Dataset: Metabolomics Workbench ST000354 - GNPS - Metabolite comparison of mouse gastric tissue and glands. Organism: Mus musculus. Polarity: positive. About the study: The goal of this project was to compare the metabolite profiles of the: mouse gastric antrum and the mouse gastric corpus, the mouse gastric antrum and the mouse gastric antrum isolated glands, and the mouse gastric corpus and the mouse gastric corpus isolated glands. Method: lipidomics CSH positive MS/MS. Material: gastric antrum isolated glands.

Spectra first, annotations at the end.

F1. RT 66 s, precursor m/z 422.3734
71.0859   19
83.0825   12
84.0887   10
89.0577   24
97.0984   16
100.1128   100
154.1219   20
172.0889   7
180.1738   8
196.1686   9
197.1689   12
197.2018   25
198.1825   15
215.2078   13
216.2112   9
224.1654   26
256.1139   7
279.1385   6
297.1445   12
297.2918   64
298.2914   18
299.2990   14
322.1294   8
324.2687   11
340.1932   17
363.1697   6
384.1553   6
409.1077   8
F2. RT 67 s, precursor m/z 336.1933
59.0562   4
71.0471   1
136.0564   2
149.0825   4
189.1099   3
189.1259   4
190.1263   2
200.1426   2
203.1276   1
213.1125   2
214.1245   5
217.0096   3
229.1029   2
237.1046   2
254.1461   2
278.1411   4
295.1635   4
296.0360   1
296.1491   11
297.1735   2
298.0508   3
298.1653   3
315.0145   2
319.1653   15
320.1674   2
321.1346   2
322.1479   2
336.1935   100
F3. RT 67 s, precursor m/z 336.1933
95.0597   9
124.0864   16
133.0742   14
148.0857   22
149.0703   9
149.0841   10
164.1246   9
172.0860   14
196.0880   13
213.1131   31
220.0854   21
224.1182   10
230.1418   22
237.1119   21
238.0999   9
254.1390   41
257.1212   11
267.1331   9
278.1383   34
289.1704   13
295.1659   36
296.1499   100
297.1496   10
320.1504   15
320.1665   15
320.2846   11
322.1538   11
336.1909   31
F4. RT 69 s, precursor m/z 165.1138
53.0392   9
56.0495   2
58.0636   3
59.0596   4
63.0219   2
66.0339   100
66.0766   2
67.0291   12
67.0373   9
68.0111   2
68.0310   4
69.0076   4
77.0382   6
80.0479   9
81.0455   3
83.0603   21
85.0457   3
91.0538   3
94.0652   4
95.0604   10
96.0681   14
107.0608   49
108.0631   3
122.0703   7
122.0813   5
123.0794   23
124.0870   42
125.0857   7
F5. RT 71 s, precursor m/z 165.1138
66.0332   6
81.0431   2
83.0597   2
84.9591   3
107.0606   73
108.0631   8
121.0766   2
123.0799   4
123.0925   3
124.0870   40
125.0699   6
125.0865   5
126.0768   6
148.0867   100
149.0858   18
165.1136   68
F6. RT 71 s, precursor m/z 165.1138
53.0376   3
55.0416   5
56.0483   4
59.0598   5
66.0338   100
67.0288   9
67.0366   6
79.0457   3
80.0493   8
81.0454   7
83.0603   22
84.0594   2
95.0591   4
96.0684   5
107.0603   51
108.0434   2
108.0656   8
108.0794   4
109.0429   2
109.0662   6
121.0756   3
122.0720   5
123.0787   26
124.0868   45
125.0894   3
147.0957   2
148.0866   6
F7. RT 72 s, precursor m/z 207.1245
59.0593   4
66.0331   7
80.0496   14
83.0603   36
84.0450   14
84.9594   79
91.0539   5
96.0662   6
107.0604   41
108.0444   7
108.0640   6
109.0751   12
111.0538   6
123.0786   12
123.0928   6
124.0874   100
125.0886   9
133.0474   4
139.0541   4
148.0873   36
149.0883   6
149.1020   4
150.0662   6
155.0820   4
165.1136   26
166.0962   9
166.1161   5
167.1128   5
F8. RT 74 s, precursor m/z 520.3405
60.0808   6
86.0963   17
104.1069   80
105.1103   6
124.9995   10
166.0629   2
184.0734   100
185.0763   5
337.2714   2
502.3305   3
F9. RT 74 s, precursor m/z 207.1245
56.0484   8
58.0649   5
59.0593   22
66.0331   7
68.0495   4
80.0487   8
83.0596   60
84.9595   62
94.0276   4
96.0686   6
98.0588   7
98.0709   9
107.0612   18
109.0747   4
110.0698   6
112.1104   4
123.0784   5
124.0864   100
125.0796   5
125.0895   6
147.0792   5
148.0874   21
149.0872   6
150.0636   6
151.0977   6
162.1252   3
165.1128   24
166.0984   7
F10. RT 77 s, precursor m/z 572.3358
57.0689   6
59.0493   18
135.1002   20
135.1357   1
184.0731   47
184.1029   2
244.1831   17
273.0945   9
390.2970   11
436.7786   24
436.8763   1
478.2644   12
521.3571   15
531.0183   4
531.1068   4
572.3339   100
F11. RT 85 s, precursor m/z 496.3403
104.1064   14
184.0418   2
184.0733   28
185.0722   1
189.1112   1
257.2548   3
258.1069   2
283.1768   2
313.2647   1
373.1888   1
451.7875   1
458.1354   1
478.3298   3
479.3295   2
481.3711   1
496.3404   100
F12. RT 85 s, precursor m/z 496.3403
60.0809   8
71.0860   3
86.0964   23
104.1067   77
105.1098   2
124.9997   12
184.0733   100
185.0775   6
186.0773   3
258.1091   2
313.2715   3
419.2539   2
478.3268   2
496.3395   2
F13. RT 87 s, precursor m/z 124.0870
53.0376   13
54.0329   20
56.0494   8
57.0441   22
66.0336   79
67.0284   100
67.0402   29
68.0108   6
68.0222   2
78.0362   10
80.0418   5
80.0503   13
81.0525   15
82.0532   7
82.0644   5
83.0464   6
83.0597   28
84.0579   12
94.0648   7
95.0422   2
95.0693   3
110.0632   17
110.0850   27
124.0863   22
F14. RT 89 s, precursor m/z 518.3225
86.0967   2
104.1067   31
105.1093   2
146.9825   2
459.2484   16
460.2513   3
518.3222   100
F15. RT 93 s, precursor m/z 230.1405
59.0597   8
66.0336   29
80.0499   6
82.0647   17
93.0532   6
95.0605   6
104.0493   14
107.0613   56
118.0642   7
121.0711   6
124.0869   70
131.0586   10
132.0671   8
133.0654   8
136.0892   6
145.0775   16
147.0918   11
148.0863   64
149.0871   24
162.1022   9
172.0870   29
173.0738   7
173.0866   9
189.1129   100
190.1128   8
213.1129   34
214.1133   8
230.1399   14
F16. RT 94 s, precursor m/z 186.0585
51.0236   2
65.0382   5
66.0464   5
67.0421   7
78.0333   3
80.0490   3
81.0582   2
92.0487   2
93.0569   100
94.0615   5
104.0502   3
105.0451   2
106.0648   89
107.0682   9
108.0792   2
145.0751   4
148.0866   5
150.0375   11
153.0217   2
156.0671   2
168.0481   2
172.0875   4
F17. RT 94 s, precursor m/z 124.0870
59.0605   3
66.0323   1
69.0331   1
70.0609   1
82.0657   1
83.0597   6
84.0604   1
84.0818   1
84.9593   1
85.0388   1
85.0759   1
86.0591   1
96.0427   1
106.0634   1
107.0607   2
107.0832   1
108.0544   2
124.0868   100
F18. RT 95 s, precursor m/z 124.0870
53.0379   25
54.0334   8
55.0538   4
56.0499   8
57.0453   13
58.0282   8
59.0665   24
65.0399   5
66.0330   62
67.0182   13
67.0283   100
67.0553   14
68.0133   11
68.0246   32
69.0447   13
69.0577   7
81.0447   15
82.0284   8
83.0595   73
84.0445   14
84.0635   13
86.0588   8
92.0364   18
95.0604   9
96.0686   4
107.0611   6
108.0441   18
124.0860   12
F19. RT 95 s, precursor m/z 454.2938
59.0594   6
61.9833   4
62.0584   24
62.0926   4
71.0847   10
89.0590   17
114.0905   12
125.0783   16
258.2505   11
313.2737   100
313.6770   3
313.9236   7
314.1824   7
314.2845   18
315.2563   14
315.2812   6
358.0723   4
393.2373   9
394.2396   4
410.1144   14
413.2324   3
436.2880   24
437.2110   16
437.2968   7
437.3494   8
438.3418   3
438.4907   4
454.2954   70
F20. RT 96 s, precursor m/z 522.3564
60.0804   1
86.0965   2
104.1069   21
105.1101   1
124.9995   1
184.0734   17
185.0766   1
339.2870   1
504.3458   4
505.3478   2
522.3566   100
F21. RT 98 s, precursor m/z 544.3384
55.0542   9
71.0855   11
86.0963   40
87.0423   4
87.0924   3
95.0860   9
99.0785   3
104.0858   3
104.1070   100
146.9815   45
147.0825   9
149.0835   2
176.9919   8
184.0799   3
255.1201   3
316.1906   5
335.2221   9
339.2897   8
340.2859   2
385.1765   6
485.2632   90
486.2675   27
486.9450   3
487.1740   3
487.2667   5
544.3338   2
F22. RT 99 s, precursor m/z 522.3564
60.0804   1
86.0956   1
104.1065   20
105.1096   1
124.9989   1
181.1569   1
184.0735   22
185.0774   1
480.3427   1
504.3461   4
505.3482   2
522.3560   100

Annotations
F1 (422.3734): No confident match or formula.
F2 (336.1933): Unassigned.
F3 (336.1933): Not annotated.
F4 (165.1138): The ion is C8H13N4+.
Peaks:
  124.0870 = C6H10N3+ loss of C2H3N
  123.0794 = C6H9N3+•
  122.0703 = C6H8N3+ loss of C2H5N
  107.0608 = C6H7N2+ loss of C2H6N2
  95.0604 = C5H7N2+ loss of C3H6N2
  94.0652 = C6H8N+ loss of C2H5N3
  83.0603 = C4H7N2+ loss of C4H6N2
  77.0382 = C6H5+ loss of C2H8N4
  67.0291 = C3H3N2+ loss of C5H10N2
  66.0339 = C4H4N+ loss of C4H9N3
  59.0596 = C2H7N2+
  53.0392 = C4H5+
F5 (165.1138): The ion is C8H13N4+.
Peaks:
  165.1136 = precursor
  148.0867 = C8H10N3+ loss of NH3
  124.0870 = C6H10N3+ loss of C2H3N
  107.0606 = C6H7N2+ loss of C2H6N2
  66.0332 = C4H4N+ loss of C4H9N3
F6 (165.1138): The ion is C8H13N4+.
Peaks:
  148.0866 = C8H10N3+ loss of NH3
  124.0868 = C6H10N3+ loss of C2H3N
  123.0787 = C6H9N3+•
  122.0720 = C6H8N3+ loss of C2H5N
  107.0603 = C6H7N2+ loss of C2H6N2
  83.0603 = C4H7N2+ loss of C4H6N2
  81.0454 = C4H5N2+ loss of C4H8N2
  80.0493 = C5H6N+ loss of C3H7N3
  67.0288 = C3H3N2+ loss of C5H10N2
  66.0338 = C4H4N+ loss of C4H9N3
  59.0598 = C2H7N2+
F7 (207.1245): The ion is C10H15N4O+.
Peaks:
  165.1136 = C8H13N4+ loss of C2H2O
  150.0662 = C7H8N3O+ loss of C3H7N
  148.0873 = C8H10N3+ loss of C2H5NO
  124.0874 = C6H10N3+ loss of C4H5NO
  123.0786 = C6H9N3+•
  109.0751 = C6H9N2+ loss of C4H6N2O
  108.0444 = C6H6NO+ loss of C4H9N3
  107.0604 = C6H7N2+
  91.0539 = C7H7+
  84.0450 = C4H6NO+
  83.0603 = C4H7N2+
  80.0496 = C5H6N+
  66.0331 = C4H4N+
F8 (520.3405): Lipid: LPC 18:2 (C26H50NO7P, [M+H]+). Double-bond position and branching are not determined.
Peaks:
  184.0734 = C5H15NO4P+
  124.9995 = C2H6O4P+
  104.1069 = C5H14NO+
  86.0963 = C5H12N+
  60.0808 = C3H10N+
F9 (207.1245): The ion is C10H15N4O+. (p = 0.91).
Peaks:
  165.1128 = C8H13N4+ loss of C2H2O
  151.0977 = C7H11N4+ loss of C3H4O
  148.0874 = C8H10N3+ loss of C2H5NO
  124.0864 = C6H10N3+ loss of C4H5NO
  107.0612 = C6H7N2+
  98.0709 = C4H8N3+
  83.0596 = C4H7N2+
  80.0487 = C5H6N+
  66.0331 = C4H4N+
  59.0593 = C2H7N2+
  58.0649 = C3H8N+
F10 (572.3358): Not annotated.
F11 (496.3403): Fragments are those of a lysophosphatidylcholine. Mass fits LPC 16:0, C24H50NO7P, as [M+H]+.
Peaks:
  496.3404 = precursor
  478.3298 = C24H49NO6P+ loss of H2O
  184.0733 = C5H15NO4P+
  104.1064 = C5H14NO+
F12 (496.3403): Level 3: LPC 16:0 | C24H50NO7P | [M+H]+. Branching and the place of the chain on the backbone are not determined.
Peaks:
  496.3395 = precursor
  184.0733 = C5H15NO4P+
  124.9997 = C2H6O4P+
  104.1067 = C5H14NO+
  86.0964 = C5H12N+
  60.0809 = C3H10N+
F13 (124.0870): The ion is C6H10N3+. May be an in-source fragment. (p = 0.99).
Peaks:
  124.0863 = precursor
  83.0597 = C4H7N2+ loss of C2H3N
  82.0644 = C5H8N+ loss of CH2N2
  80.0503 = C5H6N+ loss of CH4N2
  67.0284 = C3H3N2+ loss of C3H7N
  66.0336 = C4H4N+ loss of C2H6N2
  57.0441 = C2H5N2+ loss of C4H5N
  56.0494 = C3H6N+ loss of C3H4N2
  54.0329 = C3H4N+ loss of C3H6N2
  53.0376 = C4H5+ loss of C2H5N3
F14 (518.3225): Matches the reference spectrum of LPC 16:0: C24H50NO7P, ion [M+Na]+. The spectrum gives chain length, not branching or attachment site. Class: lysophosphatidylcholine.
Peaks:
  518.3222 = precursor
  459.2484 = C21H41NaO7P+ loss of C3H9N
  146.9825 = C2H5NaO4P+
  104.1067 = C5H14NO+
  86.0967 = C5H12N+
F15 (230.1405): The ion is C12H16N5+. Likely class: Diazines. (p = 1.00).
Peaks:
  230.1399 = precursor
  213.1129 = C12H13N4+ loss of NH3
  189.1129 = C10H13N4+ loss of C2H3N
  172.0870 = C10H10N3+ loss of C2H6N2
  162.1022 = C9H12N3+ loss of C3H4N2
  148.0863 = C8H10N3+ loss of C4H6N2
  147.0918 = C9H11N2+ loss of C3H5N3
  124.0869 = C6H10N3+
  118.0642 = C8H8N+
  107.0613 = C6H7N2+
  104.0493 = C7H6N+
  95.0605 = C5H7N2+
  82.0647 = C5H8N+
  80.0499 = C5H6N+
  66.0336 = C4H4N+
  59.0597 = C2H7N2+
F16 (186.0585): C8H12NO2S+; most likely C8H11NO2S as [M+H]+. No structure assigned. Likely class: Pyridines and derivatives.
Peaks:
  150.0375 = C8H8NS+ loss of 2 H2O
  106.0648 = C7H8N+ loss of CH4O2S
  93.0569 = C6H7N+•
  65.0382 = C5H5+
F17 (124.0870): The ion is C6H10N3+. May be an in-source fragment. (p = 0.99).
Peaks:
  124.0868 = precursor
  107.0607 = C6H7N2+ loss of NH3
  85.0759 = C4H9N2+ loss of C2HN
  83.0597 = C4H7N2+ loss of C2H3N
  82.0657 = C5H8N+ loss of CH2N2
  59.0605 = C2H7N2+ loss of C4H3N
F18 (124.0870): The ion is C6H10N3+. Likely class: Diazines. May be an in-source fragment.
Peaks:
  124.0860 = precursor
  107.0611 = C6H7N2+ loss of NH3
  95.0604 = C5H7N2+ loss of CH3N
  92.0364 = C5H4N2+•
  83.0595 = C4H7N2+ loss of C2H3N
  81.0447 = C4H5N2+ loss of C2H5N
  69.0447 = C3H5N2+ loss of C3H5N
  67.0283 = C3H3N2+ loss of C3H7N
  66.0330 = C4H4N+ loss of C2H6N2
  57.0453 = C2H5N2+ loss of C4H5N
  56.0499 = C3H6N+ loss of C3H4N2
  55.0538 = C4H7+ loss of C2H3N3
  54.0334 = C3H4N+ loss of C3H6N2
  53.0379 = C4H5+ loss of C2H5N3
F19 (454.2938): [M+H]+ of LPE 16:0, C21H44NO7P (rule-based lipid annotation). The spectrum gives chain length, not branching or attachment site.
Peaks:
  454.2954 = precursor
  313.2737 = C19H37O3+
  114.0905 = C6H12NO+
  89.0590 = C4H9O2+
  71.0847 = C5H11+
F20 (522.3564): [M+H]+ of LPC 18:1, C26H52NO7P (rule-based lipid annotation).
Peaks:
  522.3566 = precursor
  504.3458 = C26H51NO6P+ loss of H2O
  184.0734 = C5H15NO4P+
  104.1069 = C5H14NO+
  86.0965 = C5H12N+
F21 (544.3384): C26H52NO7P, [M+Na]+: LPC 18:1 or an isomer (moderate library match). The chain is known only by its carbons and double bonds. Compound class: lysophosphatidylcholine.
Peaks:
  544.3338 = precursor
  485.2632 = C23H43NaO7P+ loss of C3H9N
  339.2897 = C21H39O3+
  146.9815 = C2H5NaO4P+
  104.1070 = C5H14NO+
  95.0860 = C7H11+
  86.0963 = C5H12N+
F22 (522.3564): Lipid: LPC 18:1 (C26H52NO7P, [M+H]+).
Peaks:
  522.3560 = precursor
  504.3461 = C26H51NO6P+ loss of H2O
  184.0735 = C5H15NO4P+
  104.1065 = C5H14NO+
  86.0956 = C5H12N+
